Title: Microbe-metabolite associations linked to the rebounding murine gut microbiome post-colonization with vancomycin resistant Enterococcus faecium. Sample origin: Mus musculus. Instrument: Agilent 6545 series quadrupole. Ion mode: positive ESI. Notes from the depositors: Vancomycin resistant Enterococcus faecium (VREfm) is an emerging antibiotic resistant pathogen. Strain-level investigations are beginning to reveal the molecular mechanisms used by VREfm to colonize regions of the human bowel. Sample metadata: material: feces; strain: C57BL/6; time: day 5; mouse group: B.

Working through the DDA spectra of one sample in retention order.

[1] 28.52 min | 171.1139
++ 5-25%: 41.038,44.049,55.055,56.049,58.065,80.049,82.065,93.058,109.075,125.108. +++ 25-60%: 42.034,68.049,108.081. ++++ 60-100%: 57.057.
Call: The ion is C8H15N2O2+. (p = 0.99).
Peak assignments: 125.108 C7H13N2+ (loss of CH2O2) | 109.075 C6H9N2+ (loss of C2H6O2) | 108.081 C7H10N+ (loss of CH5NO2) | 93.058 C6H7N+• | 82.065 C5H8N+ (loss of C3H7NO2) | 80.049 C5H6N+ (loss of C3H9NO2) | 68.049 C4H6N+ | 58.065 C3H8N+ | 56.049 C3H6N+ | 55.055 C4H7+ | 44.049 C2H6N+ | 42.034 C2H4N+ | 41.038 C3H5+

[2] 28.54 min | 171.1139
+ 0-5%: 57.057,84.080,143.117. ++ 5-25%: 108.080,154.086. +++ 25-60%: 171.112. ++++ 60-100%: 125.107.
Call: C8H15N2O2+; most likely C8H14N2O2 as [M+H]+. No structure assigned. Class: Carboxylic acids and derivatives. (p = 0.90).
Peak assignments: 171.112 C8H15N2O2+ (precursor) | 154.086 C8H12NO2+ (loss of NH3) | 125.107 C7H13N2+ (loss of CH2O2) | 108.080 C7H10N+ (loss of CH5NO2)

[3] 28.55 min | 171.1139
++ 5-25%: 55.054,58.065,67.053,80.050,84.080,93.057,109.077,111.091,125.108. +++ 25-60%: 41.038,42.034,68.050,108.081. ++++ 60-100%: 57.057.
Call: C8H15N2O2+; most likely C8H14N2O2 as [M+H]+. No structure assigned. (p = 0.96).
Peak assignments: 111.091 C6H11N2+ (loss of C2H4O2) | 109.077 C6H9N2+ (loss of C2H6O2) | 108.081 C7H10N+ (loss of CH5NO2) | 93.057 C6H7N+• | 84.080 C5H10N+ (loss of C3H5NO2) | 80.050 C5H6N+ (loss of C3H9NO2) | 68.050 C4H6N+ | 58.065 C3H8N+ | 55.054 C4H7+ | 42.034 C2H4N+ | 41.038 C3H5+

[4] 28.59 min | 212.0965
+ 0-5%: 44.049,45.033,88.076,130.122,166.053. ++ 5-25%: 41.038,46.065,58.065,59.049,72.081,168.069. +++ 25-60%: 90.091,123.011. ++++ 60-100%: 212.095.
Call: The ion is C7H18NO4S+. Class: Organic sulfonic acids and derivatives. (p = 1.00).
Peak assignments: 212.095 C7H18NO4S+ (precursor) | 168.069 C5H14NO3S+ (loss of C2H4O) | 123.011 C3H7O3S+ (loss of C4H11NO) | 90.091 C4H12NO+ | 88.076 C4H10NO+ | 72.081 C4H10N+ | 59.049 C3H7O+ | 58.065 C3H8N+ | 46.065 C2H8N+ | 45.033 C2H5O+ | 41.038 C3H5+

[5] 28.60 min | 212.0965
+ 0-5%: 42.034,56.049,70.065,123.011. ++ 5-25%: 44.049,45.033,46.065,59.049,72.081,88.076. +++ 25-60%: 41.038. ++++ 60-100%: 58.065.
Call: The ion is C7H18NO4S+. Class: Organic sulfonic acids and derivatives. (p = 0.98).
Peak assignments: 123.011 C3H7O3S+ (loss of C4H11NO) | 88.076 C4H10NO+ | 72.081 C4H10N+ | 70.065 C4H8N+ | 59.049 C3H7O+ | 58.065 C3H8N+ | 46.065 C2H8N+ | 45.033 C2H5O+ | 44.049 C2H6N+ | 41.038 C3H5+

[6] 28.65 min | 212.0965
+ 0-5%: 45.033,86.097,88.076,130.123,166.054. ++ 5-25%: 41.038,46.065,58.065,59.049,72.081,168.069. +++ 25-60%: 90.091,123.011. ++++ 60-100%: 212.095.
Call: The ion is C7H18NO4S+. Class: Organic sulfonic acids and derivatives. (p = 1.00).
Peak assignments: 212.095 C7H18NO4S+ (precursor) | 168.069 C5H14NO3S+ (loss of C2H4O) | 123.011 C3H7O3S+ (loss of C4H11NO) | 90.091 C4H12NO+ | 88.076 C4H10NO+ | 72.081 C4H10N+ | 59.049 C3H7O+ | 58.065 C3H8N+ | 46.065 C2H8N+ | 45.033 C2H5O+ | 41.038 C3H5+

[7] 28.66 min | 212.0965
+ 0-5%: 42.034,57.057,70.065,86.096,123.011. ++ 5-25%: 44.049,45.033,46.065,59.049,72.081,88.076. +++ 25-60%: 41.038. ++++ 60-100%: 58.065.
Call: The ion is C7H18NO4S+. (p = 0.98).
Peak assignments: 123.011 C3H7O3S+ (loss of C4H11NO) | 88.076 C4H10NO+ | 72.081 C4H10N+ | 70.065 C4H8N+ | 59.049 C3H7O+ | 58.065 C3H8N+ | 46.065 C2H8N+ | 45.033 C2H5O+ | 44.049 C2H6N+ | 41.038 C3H5+

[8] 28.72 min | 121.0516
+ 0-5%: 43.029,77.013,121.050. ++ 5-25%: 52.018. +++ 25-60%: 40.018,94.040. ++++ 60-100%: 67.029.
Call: Neutral formula C5H4N4 ([M+H]+); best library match Purine, SMILES c1ncc2nc[nH]c2n1.
Peak assignments: 121.050 C5H5N4+ (precursor) | 94.040 C4H4N3+ (loss of HCN) | 67.029 C3H3N2+ (loss of C2H2N2) | 52.018 C3H2N+ (loss of C2H3N3) | 40.018 C2H2N+ (loss of C3H3N3)

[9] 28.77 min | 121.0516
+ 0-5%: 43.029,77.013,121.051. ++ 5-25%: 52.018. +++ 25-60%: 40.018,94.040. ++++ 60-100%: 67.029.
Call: Neutral formula C5H4N4 ([M+H]+); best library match Purine, SMILES c1ncc2nc[nH]c2n1.
Peak assignments: 121.051 C5H5N4+ (precursor) | 94.040 C4H4N3+ (loss of HCN) | 67.029 C3H3N2+ (loss of C2H2N2) | 52.018 C3H2N+ (loss of C2H3N3) | 40.018 C2H2N+ (loss of C3H3N3)

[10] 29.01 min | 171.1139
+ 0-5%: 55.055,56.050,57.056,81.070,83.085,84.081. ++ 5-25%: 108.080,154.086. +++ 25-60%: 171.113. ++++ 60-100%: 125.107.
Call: C8H15N2O2+; most likely C8H14N2O2 as [M+H]+. No structure assigned. (p = 0.90).
Peak assignments: 171.113 C8H15N2O2+ (precursor) | 154.086 C8H12NO2+ (loss of NH3) | 125.107 C7H13N2+ (loss of CH2O2) | 108.080 C7H10N+ (loss of CH5NO2) | 84.081 C5H10N+ (loss of C3H5NO2)

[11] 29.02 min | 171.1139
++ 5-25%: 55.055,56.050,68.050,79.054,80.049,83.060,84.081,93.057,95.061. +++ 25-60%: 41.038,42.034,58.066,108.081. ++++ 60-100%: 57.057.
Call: C8H15N2O2+; most likely C8H14N2O2 as [M+H]+. No structure assigned. (p = 0.95).
Peak assignments: 108.081 C7H10N+ (loss of CH5NO2) | 95.061 C5H7N2+ (loss of C3H8O2) | 93.057 C6H7N+• | 84.081 C5H10N+ (loss of C3H5NO2) | 83.060 C4H7N2+ (loss of C4H8O2) | 80.049 C5H6N+ (loss of C3H9NO2) | 79.054 C6H7+ (loss of C2H8N2O2) | 68.050 C4H6N+ | 58.066 C3H8N+ | 56.050 C3H6N+ | 55.055 C4H7+ | 42.034 C2H4N+ | 41.038 C3H5+

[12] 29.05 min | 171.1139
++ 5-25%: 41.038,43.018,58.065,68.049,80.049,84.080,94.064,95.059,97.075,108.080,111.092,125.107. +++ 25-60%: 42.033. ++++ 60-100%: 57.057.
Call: C8H15N2O2+; most likely C8H14N2O2 as [M+H]+. No structure assigned. (p = 0.95).
Peak assignments: 125.107 C7H13N2+ (loss of CH2O2) | 111.092 C6H11N2+ (loss of C2H4O2) | 108.080 C7H10N+ (loss of CH5NO2) | 97.075 C5H9N2+ (loss of C3H6O2) | 95.059 C5H7N2+ (loss of C3H8O2) | 94.064 C6H8N+ (loss of C2H7NO2) | 84.080 C5H10N+ (loss of C3H5NO2) | 80.049 C5H6N+ (loss of C3H9NO2) | 68.049 C4H6N+ | 58.065 C3H8N+ | 43.018 C2H3O+ | 42.033 C2H4N+ | 41.038 C3H5+

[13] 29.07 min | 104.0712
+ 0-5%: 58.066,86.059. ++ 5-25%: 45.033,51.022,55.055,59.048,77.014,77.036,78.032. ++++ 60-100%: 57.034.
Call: The ion is C4H10NO2+. (p = 1.00).
Peak assignments: 57.034 C3H5O+ (loss of CH5NO) | 45.033 C2H5O+ (loss of C2H5NO)

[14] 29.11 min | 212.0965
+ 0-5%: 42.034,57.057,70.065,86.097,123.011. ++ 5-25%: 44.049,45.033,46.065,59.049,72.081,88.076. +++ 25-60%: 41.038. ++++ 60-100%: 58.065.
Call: The ion is C7H18NO4S+. (p = 0.98).
Peak assignments: 123.011 C3H7O3S+ (loss of C4H11NO) | 88.076 C4H10NO+ | 72.081 C4H10N+ | 59.049 C3H7O+ | 58.065 C3H8N+ | 46.065 C2H8N+ | 45.033 C2H5O+ | 44.049 C2H6N+ | 41.038 C3H5+

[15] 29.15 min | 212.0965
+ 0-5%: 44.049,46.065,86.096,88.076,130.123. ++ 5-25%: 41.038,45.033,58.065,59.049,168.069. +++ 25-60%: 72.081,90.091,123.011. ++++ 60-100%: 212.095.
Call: The ion is C7H18NO4S+. (p = 1.00).
Peak assignments: 212.095 C7H18NO4S+ (precursor) | 168.069 C5H14NO3S+ (loss of C2H4O) | 123.011 C3H7O3S+ (loss of C4H11NO) | 90.091 C4H12NO+ | 88.076 C4H10NO+ | 72.081 C4H10N+ | 59.049 C3H7O+ | 58.065 C3H8N+ | 46.065 C2H8N+ | 45.033 C2H5O+ | 41.038 C3H5+

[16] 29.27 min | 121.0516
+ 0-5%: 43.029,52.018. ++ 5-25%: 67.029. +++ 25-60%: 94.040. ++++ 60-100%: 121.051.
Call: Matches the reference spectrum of Purine. Formula C5H4N4, ion [M+H]+, structure c1ncc2nc[nH]c2n1.
Peak assignments: 121.051 C5H5N4+ (precursor) | 94.040 C4H4N3+ (loss of HCN) | 67.029 C3H3N2+ (loss of C2H2N2) | 52.018 C3H2N+ (loss of C2H3N3)

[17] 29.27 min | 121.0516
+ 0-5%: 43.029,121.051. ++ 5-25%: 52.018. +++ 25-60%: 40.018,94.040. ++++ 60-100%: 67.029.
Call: Neutral formula C5H4N4 ([M+H]+); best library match Purine, SMILES c1ncc2nc[nH]c2n1.
Peak assignments: 121.051 C5H5N4+ (precursor) | 94.040 C4H4N3+ (loss of HCN) | 67.029 C3H3N2+ (loss of C2H2N2) | 52.018 C3H2N+ (loss of C2H3N3) | 40.018 C2H2N+ (loss of C3H3N3)

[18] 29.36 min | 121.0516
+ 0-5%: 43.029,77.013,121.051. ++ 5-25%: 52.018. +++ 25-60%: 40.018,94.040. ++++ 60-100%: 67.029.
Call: C5H4N4, seen as [M+H]+. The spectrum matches Purine, c1ncc2nc[nH]c2n1 (MSI level 2).
Peak assignments: 121.051 C5H5N4+ (precursor) | 94.040 C4H4N3+ (loss of HCN) | 67.029 C3H3N2+ (loss of C2H2N2) | 52.018 C3H2N+ (loss of C2H3N3) | 40.018 C2H2N+ (loss of C3H3N3)

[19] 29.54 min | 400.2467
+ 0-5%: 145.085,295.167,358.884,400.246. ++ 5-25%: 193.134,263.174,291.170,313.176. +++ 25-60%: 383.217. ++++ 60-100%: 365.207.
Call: C19H34N3O6+; most likely C19H30N2O6 as [M+NH4]+. No structure assigned. (p = 0.93).
Peak assignments: 400.246 C19H34N3O6+ (precursor) | 383.217 C19H31N2O6+ (loss of NH3) | 365.207 C19H29N2O5+ (loss of H2O + NH3) | 313.176 C15H25N2O5+ (loss of C4H9NO) | 291.170 C16H23N2O3+ | 263.174 C15H23N2O2+ | 193.134 C11H17N2O+ | 145.085 C7H13O3+

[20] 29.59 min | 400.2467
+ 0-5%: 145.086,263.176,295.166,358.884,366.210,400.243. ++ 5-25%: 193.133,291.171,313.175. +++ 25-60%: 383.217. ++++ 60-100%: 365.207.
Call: C19H34N3O6+; most likely C19H30N2O6 as [M+NH4]+. No structure assigned. (p = 0.93).
Peak assignments: 400.243 C19H34N3O6+ (precursor) | 383.217 C19H31N2O6+ (loss of NH3) | 365.207 C19H29N2O5+ (loss of H2O + NH3) | 313.175 C15H25N2O5+ (loss of C4H9NO) | 291.171 C16H23N2O3+ | 263.176 C15H23N2O2+ | 193.133 C11H17N2O+

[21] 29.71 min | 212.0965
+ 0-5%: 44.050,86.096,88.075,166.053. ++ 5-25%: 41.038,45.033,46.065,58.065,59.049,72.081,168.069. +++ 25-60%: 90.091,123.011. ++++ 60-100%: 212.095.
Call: The ion is C7H18NO4S+. (p = 1.00).
Peak assignments: 212.095 C7H18NO4S+ (precursor) | 168.069 C5H14NO3S+ (loss of C2H4O) | 166.053 C5H12NO3S+ (loss of C2H6O) | 123.011 C3H7O3S+ (loss of C4H11NO) | 90.091 C4H12NO+ | 88.075 C4H10NO+ | 86.096 C5H12N+ | 72.081 C4H10N+ | 59.049 C3H7O+ | 58.065 C3H8N+ | 46.065 C2H8N+ | 45.033 C2H5O+ | 41.038 C3H5+

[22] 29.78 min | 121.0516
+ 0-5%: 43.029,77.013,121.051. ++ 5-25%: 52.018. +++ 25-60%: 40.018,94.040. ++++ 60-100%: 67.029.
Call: Neutral formula C5H4N4 ([M+H]+); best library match Purine, SMILES c12cncnc1[nH]cn2. A positional isomer or stereoisomer could give the same spectrum.
Peak assignments: 121.051 C5H5N4+ (precursor) | 94.040 C4H4N3+ (loss of HCN) | 67.029 C3H3N2+ (loss of C2H2N2) | 52.018 C3H2N+ (loss of C2H3N3) | 40.018 C2H2N+ (loss of C3H3N3)

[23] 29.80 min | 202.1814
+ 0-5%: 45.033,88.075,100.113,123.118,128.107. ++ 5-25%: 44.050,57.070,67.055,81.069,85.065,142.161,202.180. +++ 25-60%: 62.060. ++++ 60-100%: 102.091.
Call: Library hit: 4-Hydroxy-1-(2-hydroxyethyl)-2,2,6,6-tetramethylpiperidine; C11H23NO2; [M+H]+; C(CO)N1C(C)(C)CC(O)CC1(C)C.
Peak assignments: 202.180 C11H24NO2+ (precursor) | 123.118 C9H15+ (loss of C2H9NO2) | 102.091 C5H12NO+ | 85.065 C5H9O+ | 62.060 C2H8NO+ | 57.070 C4H9+ | 44.050 C2H6N+

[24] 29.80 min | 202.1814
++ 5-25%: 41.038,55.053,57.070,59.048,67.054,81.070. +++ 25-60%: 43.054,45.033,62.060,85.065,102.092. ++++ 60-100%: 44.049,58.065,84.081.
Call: [M+H]+, C11H23NO2, CC1(C)CC(O)CC(C)(C)N1CCO, 4-Hydroxy-1-(2-hydroxyethyl)-2,2,6,6-tetramethylpiperidine [level 2] Regioisomers cannot be ruled out by MS2.
Peak assignments: 102.092 C5H12NO+ | 85.065 C5H9O+ | 84.081 C5H10N+ tetrahydropyridinium (piperidine type) | 81.070 C6H9+ | 67.054 C5H7+ | 62.060 C2H8NO+ | 59.048 C3H7O+ | 58.065 C3H8N+ | 57.070 C4H9+ | 55.053 C4H7+ | 45.033 C2H5O+ | 44.049 C2H6N+ | 41.038 C3H5+

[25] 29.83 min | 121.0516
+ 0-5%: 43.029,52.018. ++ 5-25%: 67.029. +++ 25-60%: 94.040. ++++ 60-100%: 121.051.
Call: [M+H]+ of Purine (C5H4N4); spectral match. c1ncc2nc[nH]c2n1.
Peak assignments: 121.051 C5H5N4+ (precursor) | 94.040 C4H4N3+ (loss of HCN) | 67.029 C3H3N2+ (loss of C2H2N2) | 52.018 C3H2N+ (loss of C2H3N3)

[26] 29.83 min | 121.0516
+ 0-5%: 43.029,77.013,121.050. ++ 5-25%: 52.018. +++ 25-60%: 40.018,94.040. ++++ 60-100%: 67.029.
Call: Level 2: Purine | C5H4N4 | [M+H]+ | c1ncc2nc[nH]c2n1.
Peak assignments: 121.050 C5H5N4+ (precursor) | 94.040 C4H4N3+ (loss of HCN) | 67.029 C3H3N2+ (loss of C2H2N2) | 52.018 C3H2N+ (loss of C2H3N3) | 40.018 C2H2N+ (loss of C3H3N3)

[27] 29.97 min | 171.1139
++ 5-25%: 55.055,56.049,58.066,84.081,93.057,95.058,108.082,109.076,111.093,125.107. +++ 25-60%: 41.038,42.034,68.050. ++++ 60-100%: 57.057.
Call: The ion is C8H15N2O2+. (p = 0.99).
Peak assignments: 125.107 C7H13N2+ (loss of CH2O2) | 109.076 C6H9N2+ (loss of C2H6O2) | 93.057 C6H7N+• | 84.081 C5H10N+ (loss of C3H5NO2) | 68.050 C4H6N+ | 58.066 C3H8N+ | 56.049 C3H6N+ | 55.055 C4H7+ | 42.034 C2H4N+ | 41.038 C3H5+

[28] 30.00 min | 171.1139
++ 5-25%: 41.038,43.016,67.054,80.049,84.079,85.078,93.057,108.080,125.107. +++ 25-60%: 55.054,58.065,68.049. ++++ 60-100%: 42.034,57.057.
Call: The ion is C8H15N2O2+. (p = 0.99).
Peak assignments: 125.107 C7H13N2+ (loss of CH2O2) | 93.057 C6H7N+• | 80.049 C5H6N+ (loss of C3H9NO2) | 68.049 C4H6N+ | 67.054 C5H7+ | 58.065 C3H8N+ | 55.054 C4H7+ | 42.034 C2H4N+ | 41.038 C3H5+

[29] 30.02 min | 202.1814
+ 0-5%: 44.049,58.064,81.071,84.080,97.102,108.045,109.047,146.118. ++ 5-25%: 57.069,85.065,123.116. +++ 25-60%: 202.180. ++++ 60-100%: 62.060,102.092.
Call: [M+H]+, C11H23NO2, CC1(C)CC(O)CC(C)(C)N1CCO, 4-Hydroxy-1-(2-hydroxyethyl)-2,2,6,6-tetramethylpiperidine [level 2].
Peak assignments: 202.180 C11H24NO2+ (precursor) | 123.116 C9H15+ (loss of C2H9NO2) | 102.092 C5H12NO+ | 85.065 C5H9O+ | 84.080 C5H10N+ tetrahydropyridinium (piperidine type) | 62.060 C2H8NO+ | 58.064 C3H8N+ | 57.069 C4H9+

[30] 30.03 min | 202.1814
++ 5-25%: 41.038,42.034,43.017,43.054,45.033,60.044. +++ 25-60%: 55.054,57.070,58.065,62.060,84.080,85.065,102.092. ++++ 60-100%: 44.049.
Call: Level 2: 4-Hydroxy-1-(2-hydroxyethyl)-2,2,6,6-tetramethylpiperidine | C11H23NO2 | [M+H]+ | CC1(C)CC(O)CC(C)(C)N1CCO.
Peak assignments: 85.065 C5H9O+ | 84.080 C5H10N+ tetrahydropyridinium (piperidine type) | 62.060 C2H8NO+ | 58.065 C3H8N+ | 57.070 C4H9+ | 55.054 C4H7+ | 45.033 C2H5O+ | 44.049 C2H6N+ | 43.017 C2H3O+ | 42.034 C2H4N+ | 41.038 C3H5+

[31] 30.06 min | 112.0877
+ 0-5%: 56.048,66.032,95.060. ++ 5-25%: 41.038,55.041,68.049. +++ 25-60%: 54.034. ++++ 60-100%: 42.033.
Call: C5H10N3+; most likely C5H9N3 as [M+H]+. No structure assigned. (p = 0.99).
Peak assignments: 95.060 C5H7N2+ (loss of NH3) | 68.049 C4H6N+ (loss of CH4N2) | 54.034 C3H4N+ (loss of C2H6N2) | 42.033 C2H4N+ (loss of C3H6N2) | 41.038 C3H5+ (loss of C2H5N3)

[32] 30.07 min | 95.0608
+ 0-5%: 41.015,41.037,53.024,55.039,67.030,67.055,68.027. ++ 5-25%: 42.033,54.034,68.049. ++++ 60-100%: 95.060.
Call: The ion is C5H7N2+. (p = 1.00).
Peak assignments: 95.060 C5H7N2+ (precursor) | 68.049 C4H6N+ (loss of HCN) | 67.030 C3H3N2+ (loss of C2H4) | 54.034 C3H4N+ (loss of C2H3N) | 42.033 C2H4N+ (loss of C3H3N)

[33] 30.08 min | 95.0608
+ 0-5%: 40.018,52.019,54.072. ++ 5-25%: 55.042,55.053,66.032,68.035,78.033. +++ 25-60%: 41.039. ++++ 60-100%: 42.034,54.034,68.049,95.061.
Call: The ion is C5H7N2+. (p = 1.00).
Peak assignments: 95.061 C5H7N2+ (precursor) | 78.033 C5H4N+ (loss of NH3) | 68.049 C4H6N+ (loss of HCN) | 55.053 C4H7+ (loss of CN2) | 54.034 C3H4N+ (loss of C2H3N) | 52.019 C3H2N+ (loss of C2H5N) | 42.034 C2H4N+ (loss of C3H3N) | 41.039 C3H5+ (loss of C2H2N2)
